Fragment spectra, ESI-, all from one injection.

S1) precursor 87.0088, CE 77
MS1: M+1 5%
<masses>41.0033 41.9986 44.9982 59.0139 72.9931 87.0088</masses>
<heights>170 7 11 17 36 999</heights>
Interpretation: Composition C3H3O3-; not identified further. May be an in-source fragment. Elutes at 2.4 min.
Peaks:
  41.0033: C2HO- loss of CH2O2
  44.9982: CHO2- loss of C2H2O
  59.0139: C2H3O2- loss of CO
  72.9931: C2HO3- loss of CH2
  87.0088: C3H3O3- (precursor)

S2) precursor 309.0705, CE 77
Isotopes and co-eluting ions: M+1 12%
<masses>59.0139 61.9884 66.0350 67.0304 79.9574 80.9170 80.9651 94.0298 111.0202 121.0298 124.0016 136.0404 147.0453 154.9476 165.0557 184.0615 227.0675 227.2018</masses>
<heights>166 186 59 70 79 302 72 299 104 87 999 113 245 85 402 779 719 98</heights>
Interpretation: Composition C11H14N2NaO7-; not identified further. This ion alone may not settle the call. Elutes at 2.4 min.
Peaks:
  59.0139: C2H3O2-
  66.0350: C4H4N-
  67.0304: C3H3N2-
  94.0298: C5H4NO-
  111.0202: C4H3N2O2-
  121.0298: C7H5O2-
  124.0016: C3H3NNaO3-
  136.0404: C7H6NO2-
  147.0453: C9H7O2-
  165.0557: C9H9O3-
  184.0615: C8H10NO4-
  227.0675: C9H11N2O5- loss of C2H3NaO2

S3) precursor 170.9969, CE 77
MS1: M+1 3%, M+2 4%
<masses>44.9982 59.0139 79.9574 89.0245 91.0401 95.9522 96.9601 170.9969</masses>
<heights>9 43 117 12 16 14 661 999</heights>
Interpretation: Composition C3H7O6S-; not identified further. Class: Organic sulfuric acids and derivatives. Elutes at 2.4 min.
Peaks:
  59.0139: C2H3O2-
  96.9601: HO4S- loss of C3H6O2
  170.9969: C3H7O6S- (precursor)

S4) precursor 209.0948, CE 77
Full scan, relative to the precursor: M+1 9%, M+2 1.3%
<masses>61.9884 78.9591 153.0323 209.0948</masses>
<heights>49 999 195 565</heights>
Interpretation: Ion C8H18O4P-, likely [M-H]- of C8H19O4P; structure open. Class: Organic phosphoric acids and derivatives. Elutes at 2.4 min.
Peaks:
  78.9591: O3P-
  153.0323: C4H10O4P- loss of C4H8
  209.0948: C8H18O4P- (precursor)
Ranked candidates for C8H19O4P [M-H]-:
  ditert-butyl hydrogen phosphate, CC(C)(C)OP(=O)(O)OC(C)(C)C (18%)
  Di-n-butyl phosphate, CCCCOP(=O)(O)OCCCC (18%)
  other (64%)

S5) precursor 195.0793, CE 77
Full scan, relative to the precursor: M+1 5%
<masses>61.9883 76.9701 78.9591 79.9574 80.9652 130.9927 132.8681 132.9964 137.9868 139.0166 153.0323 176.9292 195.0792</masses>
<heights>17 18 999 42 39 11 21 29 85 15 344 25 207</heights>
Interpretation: Ion C7H16O4P-, likely [M-H]- of C7H17O4P; structure open. Class: Organic phosphoric acids and derivatives. Elutes at 2.4 min.
Peaks:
  78.9591: O3P-
  153.0323: C4H10O4P- loss of C3H6
  195.0792: C7H16O4P- (precursor)
Ranked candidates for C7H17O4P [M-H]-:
  2-methylpropyl propan-2-yl hydrogen phosphate, CC(C)COP(=O)(O)OC(C)C (34%)
  butyl propan-2-yl hydrogen phosphate, CCCCOP(=O)(O)OC(C)C (5%)
  other (61%)

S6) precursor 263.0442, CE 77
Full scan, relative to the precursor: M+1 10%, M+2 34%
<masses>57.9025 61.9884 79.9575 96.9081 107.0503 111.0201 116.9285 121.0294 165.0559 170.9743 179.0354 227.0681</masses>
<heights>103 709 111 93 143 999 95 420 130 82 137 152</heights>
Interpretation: Composition C9H12ClN2O5-; not identified further. Class: Pyrimidine nucleosides. Elutes at 2.4 min.
Peaks:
  107.0503: C7H7O-
  111.0201: C4H3N2O2-
  121.0294: C7H5O2-
  165.0559: C9H9O3- loss of H3ClN2O2
  179.0354: C9H7O4- loss of H5ClN2O
  227.0681: C9H11N2O5- loss of HCl

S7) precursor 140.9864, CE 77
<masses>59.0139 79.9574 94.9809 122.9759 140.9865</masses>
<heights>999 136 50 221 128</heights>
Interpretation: Composition C2H5O5S-; not identified further. Class: Organic sulfonic acids and derivatives. Elutes at 2.4 min.
Peaks:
  59.0139: C2H3O2- loss of H2O3S
  94.9809: CH3O3S- loss of CH2O2
  122.9759: C2H3O4S- loss of H2O
  140.9865: C2H5O5S- (precursor)

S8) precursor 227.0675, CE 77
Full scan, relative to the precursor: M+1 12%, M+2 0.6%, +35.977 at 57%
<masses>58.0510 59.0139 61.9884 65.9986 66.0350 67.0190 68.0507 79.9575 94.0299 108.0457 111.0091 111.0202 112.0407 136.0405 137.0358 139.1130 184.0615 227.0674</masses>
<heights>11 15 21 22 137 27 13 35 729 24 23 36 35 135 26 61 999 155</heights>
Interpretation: deoxyuridine, C9H12N2O5, [M-H]-, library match (level 2). SMILES O=c1ccn(C2CC(O)C(CO)O2)c(=O)[nH]1 Regioisomers cannot be ruled out by MS2. Class: Nucleosides, nucleotides, and analogues > Pyrimidine nucleosides. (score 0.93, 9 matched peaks) May be an in-source fragment of S2. Elutes at 2.4 min.
Peaks:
  66.0350: C4H4N-
  94.0299: C5H4NO-
  108.0457: C6H6NO-
  111.0091: C5H3O3-
  111.0202: C4H3N2O2- (*n1ccc(=O)[nH]c1=O)
  112.0407: C5H6NO2-
  136.0405: C7H6NO2- loss of C2H5NO3
  137.0358: C6H5N2O2- loss of C3H6O3
  184.0615: C8H10NO4- loss of HNCO
  227.0674: C9H11N2O5- (precursor)

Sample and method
Sample origin: Mus musculus
Instrument: Thermo orbitrap exploris 240
Study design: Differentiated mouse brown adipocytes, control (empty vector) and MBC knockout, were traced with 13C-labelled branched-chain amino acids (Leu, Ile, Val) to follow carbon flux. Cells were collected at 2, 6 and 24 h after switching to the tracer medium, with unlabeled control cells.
Run details: treatment: 13C-labelled BCAA (Leu, Ile, Val) tracer; genotype: control (empty vector); time: 24 h; material: differentiated brown adipocytes; Cell
Study: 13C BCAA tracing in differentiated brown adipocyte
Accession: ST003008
